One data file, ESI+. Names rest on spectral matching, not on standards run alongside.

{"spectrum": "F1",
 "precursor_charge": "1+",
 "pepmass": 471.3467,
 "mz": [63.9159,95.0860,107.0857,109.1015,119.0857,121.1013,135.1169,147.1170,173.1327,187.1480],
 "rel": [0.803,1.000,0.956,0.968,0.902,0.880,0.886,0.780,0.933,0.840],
 "assignment": ["","C7H11+","C8H11+","C8H13+","C9H11+","","","","","C14H19+"]}
-> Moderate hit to enoxolone, CC1(C(=O)O)CCC2(C)CCC3(C)C(=CC(=O)C4C5(C)CCC(O)C(C)(C)C5CCC43C)C2C1; C30H46O4 as [M+H]+. The formula is firmer than the structure. Ambiguous: CC1(C(=O)O)CCC2(C)CCC3(C)C(=C2C1)CC(=O)C1C2(C)CCC(O)C(C)(C)C2CCC13C fits too. Eluted at 262 s.

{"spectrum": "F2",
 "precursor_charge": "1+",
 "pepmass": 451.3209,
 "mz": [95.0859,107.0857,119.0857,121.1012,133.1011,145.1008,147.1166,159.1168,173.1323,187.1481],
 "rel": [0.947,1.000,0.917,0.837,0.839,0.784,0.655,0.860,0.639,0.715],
 "assignment": ["","C8H11+","C9H11+","","","","","","","C14H19+"]}
-> Level 3: C30H42O3 | [M+H]+ | Dysolenticin B or isomer | CC(C)=CC1C=C(C2CCC3(C)C4=CCC5C(C)(C)C(=O)CCC5(C)C4CCC23C)C(=O)O1. Eluted at 246 s.

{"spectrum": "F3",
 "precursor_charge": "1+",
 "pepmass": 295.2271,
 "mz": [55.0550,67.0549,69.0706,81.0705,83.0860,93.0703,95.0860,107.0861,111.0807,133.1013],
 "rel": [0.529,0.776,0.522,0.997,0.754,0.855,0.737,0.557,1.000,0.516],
 "assignment": ["C4H7+","C5H7+","C5H9+","C6H9+","C6H11+","C7H9+","C7H11+","C8H11+ (loss of C10H20O3)","C7H11O+ (loss of C11H20O2)",""]}
-> Best formula C18H30O3 as [M+H]+; not identified further. Eluted at 298 s.

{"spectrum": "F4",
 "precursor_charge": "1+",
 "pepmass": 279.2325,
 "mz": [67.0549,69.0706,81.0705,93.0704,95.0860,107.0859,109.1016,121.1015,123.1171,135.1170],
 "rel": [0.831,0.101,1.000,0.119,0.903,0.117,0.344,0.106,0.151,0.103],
 "assignment": ["C5H7+","C5H9+","C6H9+ (loss of C12H22O2)","C7H9+ (loss of C11H22O2)","C7H11+ (loss of C11H20O2)","C8H11+ (loss of C10H20O2)","C8H13+ (loss of C10H18O2)","","",""]}
-> [M+H-H2O]+ of FA 18:2;O, C18H32O3; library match, given at the level the spectrum supports. Eluted at 348 s.

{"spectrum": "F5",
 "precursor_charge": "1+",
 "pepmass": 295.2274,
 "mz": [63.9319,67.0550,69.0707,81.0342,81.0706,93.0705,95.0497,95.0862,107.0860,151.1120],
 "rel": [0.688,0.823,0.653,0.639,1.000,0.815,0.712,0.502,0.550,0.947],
 "assignment": ["","C5H7+","C5H9+","C5H5O+","C6H9+","C7H9+","C6H7O+","C7H11+","C8H11+ (loss of C10H20O3)","C10H15O+ (loss of C8H16O2)"]}
-> C18H30O3, seen as [M+H]+: FA 18:3;O. Eluted at 358 s.

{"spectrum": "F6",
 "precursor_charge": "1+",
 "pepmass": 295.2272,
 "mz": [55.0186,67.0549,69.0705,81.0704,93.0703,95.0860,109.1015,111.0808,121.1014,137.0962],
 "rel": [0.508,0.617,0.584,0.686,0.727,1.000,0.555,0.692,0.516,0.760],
 "assignment": ["","C5H7+","C5H9+","C6H9+","C7H9+","C7H11+","C8H13+ (loss of C10H18O3)","","","C9H13O+ (loss of C9H18O2)"]}
-> FA 18:3;O, C18H30O3, [M+H]+ (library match). Eluted at 272 s.

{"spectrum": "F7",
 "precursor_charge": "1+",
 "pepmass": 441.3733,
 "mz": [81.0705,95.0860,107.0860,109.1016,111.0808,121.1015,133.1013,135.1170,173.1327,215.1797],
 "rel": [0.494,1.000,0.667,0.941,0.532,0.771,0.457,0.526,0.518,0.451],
 "assignment": ["C6H9+","C7H11+","C8H11+","C8H13+","","","","","","C16H23+"]}
-> [M+H]+, C30H48O2, C1CC2(C)C(CCC3C4(C)C(=O)C=CC(C)(C)C4CCC32C)C2(C)CCC(C(C)(C)O)C12, 22-Hydoxy-2-hopen-1-one [level 2] The spectrum does not separate it from Soyaspongenol C (CC1(C)C=CC2(C)CCC3(C)C(=CCC4C5(C)CCC(O)C(C)(CO)C5CCC43C)C2C1). Eluted at 292 s.

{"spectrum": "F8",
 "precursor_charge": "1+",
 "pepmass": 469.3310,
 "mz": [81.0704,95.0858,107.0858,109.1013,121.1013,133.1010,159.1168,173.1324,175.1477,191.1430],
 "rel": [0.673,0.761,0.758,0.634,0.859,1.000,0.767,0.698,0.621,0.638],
 "assignment": ["C6H9+","C7H11+","C8H11+","C8H13+","","","","","",""]}
-> C30H44O4, [M+H]+: CC1(C(=O)O)CCC2(C)CCC3(C)C(=C2C1)CC(=O)C1C2(C)CCC(=O)C(C)(C)C2CCC13C or an isomer (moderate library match). Eluted at 330 s.

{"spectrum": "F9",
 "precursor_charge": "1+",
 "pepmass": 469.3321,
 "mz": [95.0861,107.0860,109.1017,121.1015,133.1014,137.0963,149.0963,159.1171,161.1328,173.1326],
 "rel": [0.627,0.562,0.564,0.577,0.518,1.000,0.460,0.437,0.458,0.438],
 "assignment": ["C7H11+","C8H11+","C8H13+","","","C9H13O+","C10H13O+","","",""]}
-> [M+H]+ of C30H44O4; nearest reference CC1(C(=O)O)CCC2(C)CCC3(C)C(=C2C1)CC(=O)C1C2(C)CCC(=O)C(C)(C)C2CCC13C, or a close isomer. Eluted at 311 s.

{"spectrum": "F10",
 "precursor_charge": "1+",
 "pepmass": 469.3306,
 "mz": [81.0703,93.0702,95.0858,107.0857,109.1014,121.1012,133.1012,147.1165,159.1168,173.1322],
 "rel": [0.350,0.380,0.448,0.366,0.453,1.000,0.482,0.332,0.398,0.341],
 "assignment": ["C6H9+","C7H9+","C7H11+","C8H11+","C8H13+","","","","",""]}
-> [M+H]+ of C30H44O4; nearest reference CC1(C(=O)O)CCC2(C)CCC3(C)C(=C2C1)CC(=O)C1C2(C)CCC(=O)C(C)(C)C2CCC13C, or a close isomer. Eluted at 326 s.

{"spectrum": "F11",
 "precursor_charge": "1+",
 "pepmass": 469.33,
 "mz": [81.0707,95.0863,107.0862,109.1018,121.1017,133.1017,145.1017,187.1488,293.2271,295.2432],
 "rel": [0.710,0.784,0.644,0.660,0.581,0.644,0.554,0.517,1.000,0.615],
 "assignment": ["C6H9+","C7H11+","C8H11+","C8H13+","","","","C14H19+","C22H29+ (loss of C8H16O4)","C22H31+ (loss of C8H14O4)"]}
-> Level 4: C30H44O4 | [M+H]+. Eluted at 353 s.

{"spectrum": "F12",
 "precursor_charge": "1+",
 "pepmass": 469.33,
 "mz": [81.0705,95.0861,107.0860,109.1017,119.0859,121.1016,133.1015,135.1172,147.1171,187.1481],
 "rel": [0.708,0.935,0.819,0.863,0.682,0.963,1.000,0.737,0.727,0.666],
 "assignment": ["C6H9+","C7H11+","C8H11+","C8H13+","C9H11+","","","","","C14H19+"]}
-> [M+H]+ of C30H44O4; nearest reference C12(C)CCC3C(C)(C)C(=O)CCC3(C)C1C(=O)CC1=C3CC(C)(C(=O)O)CCC3(C)CCC12C, or a close isomer. Eluted at 340 s.

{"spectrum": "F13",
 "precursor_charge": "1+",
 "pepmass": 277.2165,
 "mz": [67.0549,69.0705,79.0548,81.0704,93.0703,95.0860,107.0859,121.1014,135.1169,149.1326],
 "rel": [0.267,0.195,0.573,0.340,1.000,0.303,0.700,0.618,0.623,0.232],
 "assignment": ["C5H7+","C5H9+","C6H7+ (loss of C12H22O2)","C6H9+ (loss of C12H20O2)","C7H9+ (loss of C11H20O2)","C7H11+ (loss of C11H18O2)","C8H11+ (loss of C10H18O2)","","",""]}
-> [M+H-H2O]+ of FA 18:3;O, C18H30O3; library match, given at the level the spectrum supports. Only the carbons, unsaturation and extra oxygens of the chain are known. Eluted at 319 s.

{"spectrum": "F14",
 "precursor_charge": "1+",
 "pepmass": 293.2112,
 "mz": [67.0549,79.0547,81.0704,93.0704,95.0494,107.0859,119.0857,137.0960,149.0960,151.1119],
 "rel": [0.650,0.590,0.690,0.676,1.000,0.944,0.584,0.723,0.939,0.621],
 "assignment": ["C5H7+","C6H7+","C6H9+","C7H9+","C6H7O+ (loss of C12H22O2)","C8H11+ (loss of C10H18O3)","C9H11+ (loss of C9H18O3)","C9H13O+ (loss of C9H16O2)","C10H13O+ (loss of C8H16O2)","C10H15O+ (loss of C8H14O2)"]}
-> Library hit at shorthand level: FA 18:3;O2 | C18H30O4 | [M+H-H2O]+. Eluted at 264 s.

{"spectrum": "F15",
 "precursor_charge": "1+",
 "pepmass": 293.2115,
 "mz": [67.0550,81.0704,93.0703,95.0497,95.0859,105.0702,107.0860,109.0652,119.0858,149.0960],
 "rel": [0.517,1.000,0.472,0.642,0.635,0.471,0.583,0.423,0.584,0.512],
 "assignment": ["C5H7+","C6H9+","C7H9+","C6H7O+ (loss of C12H22O2)","C7H11+ (loss of C11H18O3)","C8H9+ (loss of C10H20O3)","C8H11+ (loss of C10H18O3)","C7H9O+ (loss of C11H20O2)","C9H11+ (loss of C9H18O3)","C10H13O+ (loss of C8H16O2)"]}
-> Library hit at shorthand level: FA 18:3;O2 | C18H30O4 | [M+H-H2O]+. Only the carbons, unsaturation and extra oxygens of the chain are known. Eluted at 279 s.

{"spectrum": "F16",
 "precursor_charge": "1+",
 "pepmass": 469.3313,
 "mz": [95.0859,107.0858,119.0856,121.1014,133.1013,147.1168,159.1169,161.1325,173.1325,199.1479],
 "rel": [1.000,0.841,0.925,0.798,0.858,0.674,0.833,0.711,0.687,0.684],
 "assignment": ["C7H11+","C8H11+","C9H11+","","","","","","","C15H19+"]}
-> Level 3: C30H44O4 | [M+H]+ | CC1(C(=O)O)CCC2(C)CCC3(C)C(=C2C1)CC(=O)C1C2(C)CCC(=O)C(C)(C)C2CCC13C or isomer. Eluted at 258 s.

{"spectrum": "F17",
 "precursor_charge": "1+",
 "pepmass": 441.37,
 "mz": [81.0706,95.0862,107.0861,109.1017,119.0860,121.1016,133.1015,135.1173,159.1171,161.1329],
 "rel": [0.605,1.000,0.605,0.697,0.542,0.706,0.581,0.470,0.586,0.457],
 "assignment": ["C6H9+","C7H11+","C8H11+","C8H13+","C9H11+","","","","",""]}
-> Level 3: C30H48O2 | [M+H]+ | 22-Hydoxy-2-hopen-1-one or isomer | C12(C)CCC(C(C)(C)O)C1CCC1(C)C2CCC2C3(C)C(=O)C=CC(C)(C)C3CCC21C. Eluted at 343 s.

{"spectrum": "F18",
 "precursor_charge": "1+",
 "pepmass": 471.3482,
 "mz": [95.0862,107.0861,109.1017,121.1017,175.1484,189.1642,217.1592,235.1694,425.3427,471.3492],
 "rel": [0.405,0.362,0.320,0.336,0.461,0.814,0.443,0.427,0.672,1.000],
 "assignment": ["C7H11+","C8H11+","C8H13+","","","C14H21+","C15H21O+","C15H23O2+","C29H45O2+ (loss of CH2O2)","precursor"]}
-> Tentative: enoxolone (C30H46O4, [M+H]+), CC1(C(=O)O)CCC2(C)CCC3(C)C(=CC(=O)C4C5(C)CCC(O)C(C)(C)C5CCC43C)C2C1, or a close isomer. Could also be CC1(C(=O)O)CCC2(C)CCC3(C)C(=C2C1)CC(=O)C1C2(C)CCC(O)C(C)(C)C2CCC13C. Eluted at 345 s.

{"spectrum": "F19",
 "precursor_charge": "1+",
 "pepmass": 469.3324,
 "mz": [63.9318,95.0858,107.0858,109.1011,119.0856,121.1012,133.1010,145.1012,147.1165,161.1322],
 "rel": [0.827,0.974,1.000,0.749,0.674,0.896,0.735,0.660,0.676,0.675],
 "assignment": ["","C7H11+","C8H11+","C8H13+","C9H11+","","","","",""]}
-> C30H44O4, [M+H]+: CC1(C(=O)O)CCC2(C)CCC3(C)C(=C2C1)CC(=O)C1C2(C)CCC(=O)C(C)(C)C2CCC13C or an isomer (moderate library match). Eluted at 336 s.

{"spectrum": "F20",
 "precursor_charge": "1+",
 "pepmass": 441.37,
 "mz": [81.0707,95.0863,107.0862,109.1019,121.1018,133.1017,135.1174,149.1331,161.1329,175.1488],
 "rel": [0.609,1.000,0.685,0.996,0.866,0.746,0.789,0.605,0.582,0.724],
 "assignment": ["C6H9+","C7H11+","C8H11+","C8H13+","","","","","",""]}
-> C30H48O2, seen as [M+H]+. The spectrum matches 22-Hydoxy-2-hopen-1-one, CC(C)(O)C1CCC2(C)C1CCC1(C)C2CCC2C3(C)C(=O)C=CC(C)(C)C3CCC21C (MSI level 2). Alternative with the same formula: Soyaspongenol C (CC1(C)C=CC2(C)CCC3(C)C(=CCC4C5(C)CCC(O)C(C)(CO)C5CCC43C)C2C1). Eluted at 355 s.

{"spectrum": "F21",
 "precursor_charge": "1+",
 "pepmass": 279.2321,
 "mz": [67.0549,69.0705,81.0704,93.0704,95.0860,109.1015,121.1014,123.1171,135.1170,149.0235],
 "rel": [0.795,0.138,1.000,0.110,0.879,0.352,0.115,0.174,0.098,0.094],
 "assignment": ["C5H7+","C5H9+","C6H9+ (loss of C12H22O2)","C7H9+ (loss of C11H22O2)","C7H11+ (loss of C11H20O2)","C8H13+ (loss of C10H18O2)","","","",""]}
-> C18H32O3, seen as [M+H-H2O]+: FA 18:2;O. Eluted at 334 s.

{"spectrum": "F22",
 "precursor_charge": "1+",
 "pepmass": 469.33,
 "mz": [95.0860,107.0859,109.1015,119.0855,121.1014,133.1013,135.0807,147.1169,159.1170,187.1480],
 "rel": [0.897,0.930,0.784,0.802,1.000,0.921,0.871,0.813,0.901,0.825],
 "assignment": ["C7H11+","C8H11+","C8H13+","C9H11+","","","C9H11O+","","","C14H19+"]}
-> C30H44O4, [M+H]+: C1C(=O)C2C3(C)CCC(=O)C(C)(C)C3CCC2(C)C2(C)CCC3(C)CCC(C)(C(=O)O)CC3=C12 or an isomer (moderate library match). Eluted at 323 s.

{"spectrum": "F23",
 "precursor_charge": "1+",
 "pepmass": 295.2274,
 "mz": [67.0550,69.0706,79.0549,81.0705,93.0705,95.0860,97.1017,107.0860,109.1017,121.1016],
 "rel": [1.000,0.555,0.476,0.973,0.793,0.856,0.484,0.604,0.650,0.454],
 "assignment": ["C5H7+","C5H9+","C6H7+","C6H9+","C7H9+","C7H11+","C7H13+ (loss of C11H18O3)","C8H11+ (loss of C10H20O3)","C8H13+ (loss of C10H18O3)",""]}
-> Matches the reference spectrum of FA 18:3;O: C18H30O3, ion [M+H]+. Eluted at 295 s.

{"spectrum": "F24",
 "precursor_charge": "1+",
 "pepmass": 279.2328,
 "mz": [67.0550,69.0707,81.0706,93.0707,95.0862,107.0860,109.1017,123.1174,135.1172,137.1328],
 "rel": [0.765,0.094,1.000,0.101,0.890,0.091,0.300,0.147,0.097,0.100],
 "assignment": ["C5H7+","C5H9+","C6H9+ (loss of C12H22O2)","C7H9+ (loss of C11H22O2)","C7H11+ (loss of C11H20O2)","C8H11+ (loss of C10H20O2)","C8H13+ (loss of C10H18O2)","","","C10H17+ (loss of C8H14O2)"]}
-> C18H30O2, seen as [M+H]+: FA 18:3. Double-bond position and branching are not determined. Eluted at 344 s.

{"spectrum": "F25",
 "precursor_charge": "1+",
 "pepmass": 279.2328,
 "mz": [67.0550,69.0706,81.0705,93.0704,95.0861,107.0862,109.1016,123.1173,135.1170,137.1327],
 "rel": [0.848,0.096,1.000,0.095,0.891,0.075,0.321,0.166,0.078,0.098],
 "assignment": ["C5H7+","C5H9+","C6H9+ (loss of C12H22O2)","C7H9+ (loss of C11H22O2)","C7H11+ (loss of C11H20O2)","C8H11+ (loss of C10H20O2)","C8H13+ (loss of C10H18O2)","","","C10H17+ (loss of C8H14O2)"]}
-> FA 18:3, C18H30O2, [M+H]+ (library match). The chain is known only by its carbons and double bonds. Eluted at 341 s.

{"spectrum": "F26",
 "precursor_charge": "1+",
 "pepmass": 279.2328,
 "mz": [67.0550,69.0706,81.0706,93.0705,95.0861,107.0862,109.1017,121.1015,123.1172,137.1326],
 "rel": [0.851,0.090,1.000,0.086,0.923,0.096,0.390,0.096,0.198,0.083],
 "assignment": ["C5H7+","C5H9+","C6H9+ (loss of C12H22O2)","C7H9+ (loss of C11H22O2)","C7H11+ (loss of C11H20O2)","C8H11+ (loss of C10H20O2)","C8H13+ (loss of C10H18O2)","","","C10H17+ (loss of C8H14O2)"]}
-> [M+H]+ of FA 18:3, C18H30O2; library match, given at the level the spectrum supports. The chain is known only by its carbons and double bonds. Eluted at 338 s.

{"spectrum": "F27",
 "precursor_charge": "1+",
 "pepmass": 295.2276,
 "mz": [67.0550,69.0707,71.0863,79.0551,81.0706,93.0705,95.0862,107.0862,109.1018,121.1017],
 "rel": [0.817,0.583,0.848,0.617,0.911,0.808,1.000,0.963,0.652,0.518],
 "assignment": ["C5H7+","C5H9+","C5H11+","C6H7+","C6H9+","C7H9+","C7H11+","C8H11+ (loss of C10H20O3)","C8H13+ (loss of C10H18O3)",""]}
-> FA 18:3;O, C18H30O3, [M+H]+ (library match). The places of the oxygens and of any double bond are not determined. Eluted at 354 s.

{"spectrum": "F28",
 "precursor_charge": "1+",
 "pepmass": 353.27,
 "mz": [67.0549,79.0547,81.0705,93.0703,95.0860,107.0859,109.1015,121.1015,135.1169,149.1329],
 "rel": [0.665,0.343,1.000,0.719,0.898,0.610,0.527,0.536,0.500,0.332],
 "assignment": ["C5H7+","C6H7+","C6H9+","C7H9+","C7H11+","C8H11+","C8H13+","","",""]}
-> Lipid MG 18:3 (C21H36O4, [M+H]+), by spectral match. Eluted at 318 s.

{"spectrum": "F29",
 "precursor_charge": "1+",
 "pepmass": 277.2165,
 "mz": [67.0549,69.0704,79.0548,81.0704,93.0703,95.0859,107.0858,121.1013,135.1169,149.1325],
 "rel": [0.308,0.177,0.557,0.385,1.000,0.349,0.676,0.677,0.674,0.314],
 "assignment": ["C5H7+","C5H9+","C6H7+ (loss of C12H22O2)","C6H9+ (loss of C12H20O2)","C7H9+ (loss of C11H20O2)","C7H11+ (loss of C11H18O2)","C8H11+ (loss of C10H18O2)","","",""]}
-> FA 18:3;O, C18H30O3, [M+H-H2O]+ (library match). The places of the oxygens and of any double bond are not determined. Eluted at 323 s.

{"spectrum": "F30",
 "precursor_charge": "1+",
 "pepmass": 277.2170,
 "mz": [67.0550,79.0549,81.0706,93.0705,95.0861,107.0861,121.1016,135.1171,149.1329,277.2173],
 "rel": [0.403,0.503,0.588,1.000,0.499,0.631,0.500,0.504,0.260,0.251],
 "assignment": ["C5H7+","C6H7+ (loss of C12H22O2)","C6H9+ (loss of C12H20O2)","C7H9+ (loss of C11H20O2)","C7H11+ (loss of C11H18O2)","C8H11+ (loss of C10H18O2)","","","","precursor"]}
-> Lipid FA 18:4 (C18H28O2, [M+H]+), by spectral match. Eluted at 353 s.

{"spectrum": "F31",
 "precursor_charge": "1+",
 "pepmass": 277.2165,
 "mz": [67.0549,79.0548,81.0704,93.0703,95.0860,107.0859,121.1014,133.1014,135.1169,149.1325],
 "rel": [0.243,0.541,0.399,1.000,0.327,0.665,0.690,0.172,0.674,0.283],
 "assignment": ["C5H7+","C6H7+ (loss of C12H22O2)","C6H9+ (loss of C12H20O2)","C7H9+ (loss of C11H20O2)","C7H11+ (loss of C11H18O2)","C8H11+ (loss of C10H18O2)","","","",""]}
-> C18H30O3, seen as [M+H-H2O]+: FA 18:3;O. Eluted at 316 s.

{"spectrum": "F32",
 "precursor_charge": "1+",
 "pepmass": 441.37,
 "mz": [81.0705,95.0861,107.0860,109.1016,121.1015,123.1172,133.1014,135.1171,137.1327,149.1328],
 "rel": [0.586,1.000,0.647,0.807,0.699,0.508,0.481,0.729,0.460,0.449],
 "assignment": ["C6H9+","C7H11+","C8H11+","C8H13+","","","","","C10H17+",""]}
-> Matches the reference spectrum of 22-Hydoxy-2-hopen-1-one. Formula C30H48O2, ion [M+H]+, structure CC(C)(O)C1CCC2(C)C1CCC1(C)C2CCC2C3(C)C(=O)C=CC(C)(C)C3CCC21C. Ambiguous: Soyaspongenol C (CC1(C)C=CC2(C)CCC3(C)C(=CCC4C5(C)CCC(O)C(C)(CO)C5CCC43C)C2C1) fits too. Eluted at 315 s.

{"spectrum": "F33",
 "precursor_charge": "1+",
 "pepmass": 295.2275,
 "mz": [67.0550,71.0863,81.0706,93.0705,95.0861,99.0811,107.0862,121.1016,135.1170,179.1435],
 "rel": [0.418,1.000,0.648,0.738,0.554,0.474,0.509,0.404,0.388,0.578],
 "assignment": ["C5H7+","C5H11+","C6H9+","C7H9+","C7H11+","C6H11O+ (loss of C12H20O2)","C8H11+ (loss of C10H20O3)","","","C12H19O+ (loss of C6H12O2)"]}
-> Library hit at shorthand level: FA 18:3;O | C18H30O3 | [M+H]+. The places of the oxygens and of any double bond are not determined. Eluted at 351 s.

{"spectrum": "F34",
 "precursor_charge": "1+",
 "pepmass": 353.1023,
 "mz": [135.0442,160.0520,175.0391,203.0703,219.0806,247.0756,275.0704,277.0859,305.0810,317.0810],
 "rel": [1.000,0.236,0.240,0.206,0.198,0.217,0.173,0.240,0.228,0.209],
 "assignment": ["C8H7O2+","C10H8O2+•","C10H7O3+ (loss of C10H10O3)","","C16H11O+ (loss of C4H6O5)","C17H11O2+ (loss of C3H6O4)","C18H11O3+ (loss of C2H6O3)","C18H13O3+ (loss of C2H4O3)","C19H13O4+ (loss of CH4O2)","C20H13O4+ (loss of 2 H2O)"]}
-> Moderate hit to Savinin, O=C1OCC(Cc2ccc3c(c2)OCO3)C1=Cc1ccc2c(c1)OCO2; C20H16O6 as [M+H]+. The formula is firmer than the structure. Eluted at 279 s.

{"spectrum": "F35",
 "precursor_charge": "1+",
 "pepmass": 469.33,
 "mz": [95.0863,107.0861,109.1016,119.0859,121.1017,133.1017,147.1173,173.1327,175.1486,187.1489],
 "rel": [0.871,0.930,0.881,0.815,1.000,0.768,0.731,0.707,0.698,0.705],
 "assignment": ["C7H11+","C8H11+","C8H13+","C9H11+","","","","","","C14H19+"]}
-> C30H44O4, [M+H]+: CC1(C(=O)O)CCC2(C)CCC3(C)C(=C2C1)CC(=O)C1C2(C)CCC(=O)C(C)(C)C2CCC13C or an isomer (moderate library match). Eluted at 343 s.

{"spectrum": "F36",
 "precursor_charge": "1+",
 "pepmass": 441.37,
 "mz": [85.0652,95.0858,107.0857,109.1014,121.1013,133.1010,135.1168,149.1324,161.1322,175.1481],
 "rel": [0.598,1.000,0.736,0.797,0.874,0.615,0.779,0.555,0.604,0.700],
 "assignment": ["","C7H11+","C8H11+","C8H13+","","","","","",""]}
-> Tentative: 22-Hydoxy-2-hopen-1-one (C30H48O2, [M+H]+), CC(C)(O)C1CCC2(C)C1CCC1(C)C2CCC2C3(C)C(=O)C=CC(C)(C)C3CCC21C, or a close isomer. Eluted at 331 s.

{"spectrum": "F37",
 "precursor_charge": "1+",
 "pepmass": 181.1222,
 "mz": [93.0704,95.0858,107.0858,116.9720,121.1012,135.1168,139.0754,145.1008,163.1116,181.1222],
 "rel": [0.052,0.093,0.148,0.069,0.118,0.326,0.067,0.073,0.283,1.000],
 "assignment": ["C7H9+ (loss of C4H8O2)","C7H11+ (loss of C4H6O2)","C8H11+ (loss of C3H6O2)","","","","C8H11O2+ (loss of C3H6)","","C11H15O+ (loss of H2O)","precursor"]}
-> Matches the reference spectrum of Dihydroactinidiolide. Formula C11H16O2, ion [M+H]+, structure CC1(C)CCCC2(C)OC(=O)C=C12. No standard was run, so an isomer is possible. Eluted at 224 s.

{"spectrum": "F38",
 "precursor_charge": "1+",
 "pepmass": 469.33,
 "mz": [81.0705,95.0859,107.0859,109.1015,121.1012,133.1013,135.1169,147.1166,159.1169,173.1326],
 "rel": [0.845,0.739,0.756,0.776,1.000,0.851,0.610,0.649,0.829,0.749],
 "assignment": ["C6H9+","C7H11+","C8H11+","C8H13+","","","","","",""]}
-> Level 3: C30H44O4 | [M+H]+ | CC1(C(=O)O)CCC2(C)CCC3(C)C(=C2C1)CC(=O)C1C2(C)CCC(=O)C(C)(C)C2CCC13C or isomer. Eluted at 318 s.

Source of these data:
Species: Euphorbiaceae
Acquired on: Q-Exactive Plus
Preparation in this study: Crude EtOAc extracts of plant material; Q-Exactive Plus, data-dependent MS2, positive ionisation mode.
Setting: New Caledonia
Material: plant crude extract
Method: Q-Exactive Plus, ddMS2, positive mode
Extract: ethyl acetate
Study: New Caledonian Euphorbiaceae part1
Tags: euphorbiaceae, new-caledonia
Accession: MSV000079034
